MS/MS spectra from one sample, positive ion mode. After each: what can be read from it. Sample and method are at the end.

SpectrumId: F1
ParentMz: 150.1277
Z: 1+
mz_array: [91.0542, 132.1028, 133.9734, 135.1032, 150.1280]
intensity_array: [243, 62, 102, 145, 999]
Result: Ion formula C10H16N+; adduct and structure open. (p = 0.99). Retention time: 806 s.
Peak formulas, by exact mass: 150.1280: C10H16N+ (precursor); 135.1032: C9H13N+•; 91.0542: C7H7+ loss of C3H9N

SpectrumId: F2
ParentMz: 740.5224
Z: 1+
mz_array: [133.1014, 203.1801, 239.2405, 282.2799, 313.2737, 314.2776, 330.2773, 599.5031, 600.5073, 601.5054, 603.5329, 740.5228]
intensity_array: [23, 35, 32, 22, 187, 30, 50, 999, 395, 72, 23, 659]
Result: Lipid: PE 36:4 (C41H74NO8P, [M+H]+). Only the total of carbons and double bonds is known. Retention time: 799 s.
Peak formulas, by exact mass: 740.5228: C41H75NO8P+ (precursor); 599.5031: C39H67O4+; 313.2737: C19H37O3+

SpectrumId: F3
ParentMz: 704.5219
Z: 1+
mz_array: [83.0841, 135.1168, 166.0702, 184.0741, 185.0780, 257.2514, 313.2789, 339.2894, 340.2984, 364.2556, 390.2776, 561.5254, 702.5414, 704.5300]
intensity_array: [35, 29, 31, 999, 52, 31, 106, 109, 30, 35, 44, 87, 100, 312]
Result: [M+H]+ of PC 30:1, C38H74NO8P (rule-based lipid annotation). Sum composition; the individual chains are not resolved. Retention time: 801 s.
Peak formulas, by exact mass: 704.5300: C38H75NO8P+ (precursor); 561.5254: C37H69O3+; 390.2776: C20H41NO4P+; 339.2894: C21H39O3+; 184.0741: C5H15NO4P+

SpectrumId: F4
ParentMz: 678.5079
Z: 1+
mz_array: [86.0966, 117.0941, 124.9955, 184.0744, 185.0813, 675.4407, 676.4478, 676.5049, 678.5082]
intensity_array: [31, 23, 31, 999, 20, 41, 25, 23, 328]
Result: Level 3: PC 28:0 | C36H72NO8P | [M+H]+. Sum composition; the individual chains are not resolved. Retention time: 755 s.

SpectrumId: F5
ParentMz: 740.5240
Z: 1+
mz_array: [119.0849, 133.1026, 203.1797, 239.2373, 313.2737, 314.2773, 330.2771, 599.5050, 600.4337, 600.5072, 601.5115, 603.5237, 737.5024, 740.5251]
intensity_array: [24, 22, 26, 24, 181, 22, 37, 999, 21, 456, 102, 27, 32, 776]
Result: phosphatidylethanolamine; PE 36:4; C41H74NO8P; [M+H]+. Sum composition; the individual chains are not resolved. Retention time: 795 s.
Peak formulas, by exact mass: 740.5251: C41H75NO8P+ (precursor); 599.5050: C39H67O4+; 313.2737: C19H37O3+

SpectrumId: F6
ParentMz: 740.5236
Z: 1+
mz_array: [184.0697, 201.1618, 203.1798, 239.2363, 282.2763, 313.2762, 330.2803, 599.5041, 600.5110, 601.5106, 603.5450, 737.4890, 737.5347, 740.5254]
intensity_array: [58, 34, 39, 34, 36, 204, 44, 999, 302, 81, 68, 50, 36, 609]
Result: Ion formula C41H75NO8P+; adduct and structure open. Class: Glycerophospholipids. (p = 1.00). Retention time: 792 s.
Peak formulas, by exact mass: 740.5254: C41H75NO8P+ (precursor); 600.5110: C35H71NO4P+; 599.5041: C39H67O4+; 330.2803: C22H36NO+; 313.2762: C22H35N+•

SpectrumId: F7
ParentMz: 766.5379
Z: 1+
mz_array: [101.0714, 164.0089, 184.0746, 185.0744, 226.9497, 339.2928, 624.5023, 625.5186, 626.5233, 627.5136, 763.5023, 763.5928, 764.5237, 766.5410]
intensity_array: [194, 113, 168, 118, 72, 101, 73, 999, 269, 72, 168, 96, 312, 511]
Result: Ion formula C43H77NO8P+; adduct and structure open. Class: Glycerophospholipids. (p = 0.98). Retention time: 875 s.
Peak formulas, by exact mass: 766.5410: C43H77NO8P+ (precursor); 625.5186: C41H69O4+; 339.2928: C24H37N+•; 184.0746: C12H10NO+

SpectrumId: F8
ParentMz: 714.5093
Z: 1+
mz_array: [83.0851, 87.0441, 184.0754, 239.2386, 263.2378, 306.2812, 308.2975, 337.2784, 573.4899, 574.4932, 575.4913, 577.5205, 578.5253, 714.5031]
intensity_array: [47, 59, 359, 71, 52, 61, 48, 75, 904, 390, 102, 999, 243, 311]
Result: Ion formula C39H73NO8P+; adduct and structure open. Class: Glycerophospholipids. (p = 1.00). Retention time: 736 s.
Peak formulas, by exact mass: 714.5031: C39H73NO8P+ (precursor); 577.5205: C37H69O4+; 575.4913: C36H65NO4+•; 573.4899: C37H65O4+; 263.2378: C18H31O+; 184.0754: C12H10NO+; 87.0441: C4H7O2+; 83.0851: C6H11+

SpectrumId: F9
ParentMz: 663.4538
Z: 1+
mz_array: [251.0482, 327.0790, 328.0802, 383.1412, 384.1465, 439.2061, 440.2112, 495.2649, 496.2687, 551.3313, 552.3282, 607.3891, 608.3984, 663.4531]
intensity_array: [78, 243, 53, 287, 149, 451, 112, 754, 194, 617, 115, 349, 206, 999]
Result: Level 2: Tris(2,4-di-tert-butylphenyl)phosphate | C42H63O4P | [M+H]+ | CC(C)(C)c1ccc(OP(=O)(Oc2ccc(C(C)(C)C)cc2C(C)(C)C)Oc2ccc(C(C)(C)C)cc2C(C)(C)C)c(C(C)(C)C)c1 No standard was run, so an isomer is possible. Compound class: Organic acids and derivatives / Organic phosphoric acids and derivatives. Retention time: 861 s.
Peak formulas, by exact mass: 663.4531: C42H64O4P+ (precursor); 608.3984: C38H57O4P+•; 607.3891: C38H56O4P+ loss of C4H8; 495.2649: C30H40O4P+; 384.1465: C22H25O4P+•; 383.1412: C22H24O4P+

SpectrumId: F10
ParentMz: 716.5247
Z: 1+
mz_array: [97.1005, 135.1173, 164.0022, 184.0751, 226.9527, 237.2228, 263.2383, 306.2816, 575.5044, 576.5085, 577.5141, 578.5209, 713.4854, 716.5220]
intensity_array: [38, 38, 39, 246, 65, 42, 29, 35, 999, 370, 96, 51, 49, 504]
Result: Ion formula C39H75NO8P+; adduct and structure open. Class: Glycerophospholipids. (p = 1.00). Retention time: 879 s.
Peak formulas, by exact mass: 716.5220: C39H75NO8P+ (precursor); 575.5044: C37H67O4+; 184.0751: C12H10NO+

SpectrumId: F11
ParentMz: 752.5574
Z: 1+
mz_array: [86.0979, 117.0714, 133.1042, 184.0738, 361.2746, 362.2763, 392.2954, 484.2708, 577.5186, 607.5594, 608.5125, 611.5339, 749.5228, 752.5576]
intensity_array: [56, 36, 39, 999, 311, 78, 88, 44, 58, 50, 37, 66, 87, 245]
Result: Ion formula C43H79NO7P+; adduct and structure open. Class: Glycerophospholipids. (p = 0.95). Retention time: 762 s.
Peak formulas, by exact mass: 752.5576: C43H79NO7P+ (precursor); 577.5186: C37H69O4+; 392.2954: C27H38NO+; 361.2746: C23H37O3+; 184.0738: C5H15NO4P+

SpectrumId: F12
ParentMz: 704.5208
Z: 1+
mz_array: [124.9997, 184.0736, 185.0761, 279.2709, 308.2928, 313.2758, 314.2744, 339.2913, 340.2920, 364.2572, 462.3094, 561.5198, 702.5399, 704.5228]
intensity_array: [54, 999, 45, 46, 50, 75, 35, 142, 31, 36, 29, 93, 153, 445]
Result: PC 30:1, C38H74NO8P, [M+H]+; phosphatidylcholine by its class-specific fragments. Sum composition; the individual chains are not resolved. Retention time: 798 s.
Peak formulas, by exact mass: 704.5228: C38H75NO8P+ (precursor); 339.2913: C24H37N+•; 184.0736: C5H15NO4P+; 124.9997: C2H6O4P+

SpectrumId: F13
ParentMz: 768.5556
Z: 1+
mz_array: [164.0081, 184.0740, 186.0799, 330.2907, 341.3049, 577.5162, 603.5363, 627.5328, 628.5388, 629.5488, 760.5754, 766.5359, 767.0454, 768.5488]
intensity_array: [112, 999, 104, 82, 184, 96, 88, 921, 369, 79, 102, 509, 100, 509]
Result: Ion formula C43H79NO8P+; adduct and structure open. Class: Glycerophospholipids. (p = 0.99). Retention time: 728 s.
Peak formulas, by exact mass: 768.5488: C43H79NO8P+ (precursor); 629.5488: C41H73O4+; 627.5328: C41H71O4+; 577.5162: C37H69O4+; 341.3049: C21H41O3+; 184.0740: C5H15NO4P+

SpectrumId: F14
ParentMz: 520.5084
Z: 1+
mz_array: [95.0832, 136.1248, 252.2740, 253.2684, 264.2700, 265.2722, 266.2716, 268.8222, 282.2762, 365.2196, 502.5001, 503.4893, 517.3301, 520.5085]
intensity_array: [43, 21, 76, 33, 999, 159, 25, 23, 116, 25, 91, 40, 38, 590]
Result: Fragments are those of a ceramide. Mass fits Cer 18:1;O2/16:0, C34H67NO3, as [M+H-H2O]+. Retention time: 820 s.
Peak formulas, by exact mass: 520.5085: C34H66NO2+ (precursor); 502.5001: C34H64NO+ loss of H2O

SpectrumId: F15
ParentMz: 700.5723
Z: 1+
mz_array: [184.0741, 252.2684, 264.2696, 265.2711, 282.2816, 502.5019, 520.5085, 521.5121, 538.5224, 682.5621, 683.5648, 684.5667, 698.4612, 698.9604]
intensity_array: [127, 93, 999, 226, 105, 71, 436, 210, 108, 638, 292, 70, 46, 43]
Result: [M+H]+ of HexCer 18:1;O2/16:0, C40H77NO8 (rule-based lipid annotation). Double-bond positions are not determined. Retention time: 741 s.
Peak formulas, by exact mass: 682.5621: C40H76NO7+ loss of H2O; 520.5085: C34H66NO2+; 264.2696: C18H34N+; 252.2684: C17H34N+

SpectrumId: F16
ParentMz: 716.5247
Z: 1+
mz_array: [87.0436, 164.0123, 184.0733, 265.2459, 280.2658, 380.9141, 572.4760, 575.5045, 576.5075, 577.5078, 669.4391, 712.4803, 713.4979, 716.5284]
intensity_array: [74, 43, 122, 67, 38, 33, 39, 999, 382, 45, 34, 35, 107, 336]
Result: Ion formula C39H75NO8P+; adduct and structure open. Class: Glycerophospholipids. (p = 1.00). Retention time: 825 s.
Peak formulas, by exact mass: 716.5284: C39H75NO8P+ (precursor); 575.5045: C37H67O4+; 184.0733: C5H15NO4P+; 87.0436: C4H7O2+

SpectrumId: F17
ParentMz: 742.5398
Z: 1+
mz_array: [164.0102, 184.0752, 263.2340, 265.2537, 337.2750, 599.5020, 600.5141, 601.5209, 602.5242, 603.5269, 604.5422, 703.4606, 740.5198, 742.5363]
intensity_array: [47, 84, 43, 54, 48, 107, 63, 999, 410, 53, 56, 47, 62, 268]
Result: Ion formula C41H77NO8P+; adduct and structure open. Class: Glycerophospholipids. (p = 0.98). Retention time: 881 s.
Peak formulas, by exact mass: 742.5363: C41H77NO8P+ (precursor); 601.5209: C39H69O4+; 599.5020: C39H67O4+; 337.2750: C21H37O3+; 184.0752: C12H10NO+; 164.0102: C4H7NO4P+

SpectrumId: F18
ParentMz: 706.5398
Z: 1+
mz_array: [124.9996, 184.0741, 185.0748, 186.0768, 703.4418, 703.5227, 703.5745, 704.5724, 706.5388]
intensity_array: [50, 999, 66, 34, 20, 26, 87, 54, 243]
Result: PC 30:0, C38H76NO8P, [M+H]+; phosphatidylcholine by its class-specific fragments. Only the total of carbons and double bonds is known. Retention time: 721 s.
Peak formulas, by exact mass: 706.5388: C38H77NO8P+ (precursor); 184.0741: C5H15NO4P+; 124.9996: C2H6O4P+

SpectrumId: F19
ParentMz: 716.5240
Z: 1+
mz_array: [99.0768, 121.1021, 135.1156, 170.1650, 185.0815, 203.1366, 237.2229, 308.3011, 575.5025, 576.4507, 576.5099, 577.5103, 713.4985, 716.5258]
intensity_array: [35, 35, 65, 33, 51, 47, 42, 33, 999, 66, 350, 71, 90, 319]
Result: PE 34:2, C39H74NO8P, [M+H]+; phosphatidylethanolamine by its class-specific fragments. Retention time: 868 s.
Peak formulas, by exact mass: 716.5258: C39H75NO8P+ (precursor); 576.5099: C33H71NO4P+; 575.5025: C37H67O4+; 185.0815: C9H13O4+

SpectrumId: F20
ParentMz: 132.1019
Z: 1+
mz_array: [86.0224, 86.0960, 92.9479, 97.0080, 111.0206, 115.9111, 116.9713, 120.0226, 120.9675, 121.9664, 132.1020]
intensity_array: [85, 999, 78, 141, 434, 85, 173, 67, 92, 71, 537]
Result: Ion C6H14NO2+, likely [M+H]+ of C6H13NO2; structure open. Class: Carboxylic acids and derivatives. (p = 0.96). Retention time: 787 s.
Peak formulas, by exact mass: 132.1020: C6H14NO2+ (precursor); 86.0960: C5H12N+ loss of CH2O2
Candidates for C6H13NO2 [M+H]+, with the chance of each: Leucine, CC(C)CC(N)C(=O)O, p=45%; Isoleucine, CCC(C)C(N)C(=O)O, p=9%; none of these, p=46%

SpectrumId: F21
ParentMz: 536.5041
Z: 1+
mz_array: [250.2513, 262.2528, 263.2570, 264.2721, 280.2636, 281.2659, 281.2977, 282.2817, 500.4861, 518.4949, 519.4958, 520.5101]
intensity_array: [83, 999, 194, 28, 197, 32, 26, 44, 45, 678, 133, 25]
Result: Ion C34H66NO3+, likely [M+H]+ of C34H65NO3; structure open. Class: Sphingolipids. (p = 0.99). Retention time: 777 s.
Peak formulas, by exact mass: 518.4949: C34H64NO2+ loss of H2O; 280.2636: C18H34NO+; 262.2528: C18H32N+

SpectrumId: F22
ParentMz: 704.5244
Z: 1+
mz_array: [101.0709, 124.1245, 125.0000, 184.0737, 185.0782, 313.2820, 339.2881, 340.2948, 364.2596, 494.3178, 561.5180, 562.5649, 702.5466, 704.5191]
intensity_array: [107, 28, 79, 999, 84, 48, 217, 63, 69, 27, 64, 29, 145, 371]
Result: Level 3: PC 30:1 | C38H74NO8P | [M+H]+. Sum composition; the individual chains are not resolved. Retention time: 803 s.
Peak formulas, by exact mass: 704.5191: C38H75NO8P+ (precursor); 364.2596: C18H39NO4P+; 339.2881: C21H39O3+; 184.0737: C5H15NO4P+; 125.0000: C2H6O4P+

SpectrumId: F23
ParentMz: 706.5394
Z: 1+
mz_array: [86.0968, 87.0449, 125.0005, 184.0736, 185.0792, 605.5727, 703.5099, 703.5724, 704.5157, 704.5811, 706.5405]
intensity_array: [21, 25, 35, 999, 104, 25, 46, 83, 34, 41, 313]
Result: PC 30:0, C38H76NO8P, [M+H]+; phosphatidylcholine by its class-specific fragments. Sum composition; the individual chains are not resolved. Retention time: 723 s.
Peak formulas, by exact mass: 706.5405: C38H77NO8P+ (precursor); 184.0736: C5H15NO4P+

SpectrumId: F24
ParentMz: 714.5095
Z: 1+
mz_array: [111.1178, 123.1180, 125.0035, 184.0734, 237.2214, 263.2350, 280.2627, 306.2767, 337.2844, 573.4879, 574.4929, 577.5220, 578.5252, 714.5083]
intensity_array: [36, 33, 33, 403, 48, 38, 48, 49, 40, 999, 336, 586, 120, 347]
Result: Ion formula C39H73NO8P+; adduct and structure open. Class: Glycerophospholipids. (p = 1.00). Retention time: 739 s.
Peak formulas, by exact mass: 714.5083: C39H73NO8P+ (precursor); 573.4879: C37H65O4+; 280.2627: C18H34NO+; 237.2214: C16H29O+; 184.0734: C5H15NO4P+

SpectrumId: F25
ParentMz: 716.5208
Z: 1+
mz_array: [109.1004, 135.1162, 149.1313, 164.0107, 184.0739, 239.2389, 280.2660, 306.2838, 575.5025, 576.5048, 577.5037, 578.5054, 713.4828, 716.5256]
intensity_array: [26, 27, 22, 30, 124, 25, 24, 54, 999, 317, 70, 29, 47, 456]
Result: Ion formula C39H75NO8P+; adduct and structure open. Class: Glycerophospholipids. (p = 1.00). Retention time: 878 s.
Peak formulas, by exact mass: 716.5256: C39H75NO8P+ (precursor); 575.5025: C37H67O4+; 184.0739: C5H15NO4P+

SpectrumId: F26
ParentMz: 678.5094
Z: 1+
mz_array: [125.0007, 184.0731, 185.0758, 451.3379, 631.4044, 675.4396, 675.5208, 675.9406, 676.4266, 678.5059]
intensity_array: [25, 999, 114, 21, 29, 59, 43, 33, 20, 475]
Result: Fragments are those of a phosphatidylcholine. Mass fits PC 28:0, C36H72NO8P, as [M+H]+. Sum composition; the individual chains are not resolved. Retention time: 758 s.
Peak formulas, by exact mass: 678.5059: C36H73NO8P+ (precursor); 184.0731: C5H15NO4P+

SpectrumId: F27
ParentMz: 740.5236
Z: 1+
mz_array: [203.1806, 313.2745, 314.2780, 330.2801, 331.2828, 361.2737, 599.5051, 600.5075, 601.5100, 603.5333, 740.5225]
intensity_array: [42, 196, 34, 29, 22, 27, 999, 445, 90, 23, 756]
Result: phosphatidylethanolamine; PE 36:4; C41H74NO8P; [M+H]+. Retention time: 797 s.
Peak formulas, by exact mass: 740.5225: C41H75NO8P+ (precursor); 599.5051: C39H67O4+; 313.2745: C19H37O3+

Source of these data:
Species: Mus musculus
Acquired on: maXis
Treatment: Streptococcus with saline
Material: fetal intestine
Title: CalTech murine model autism study
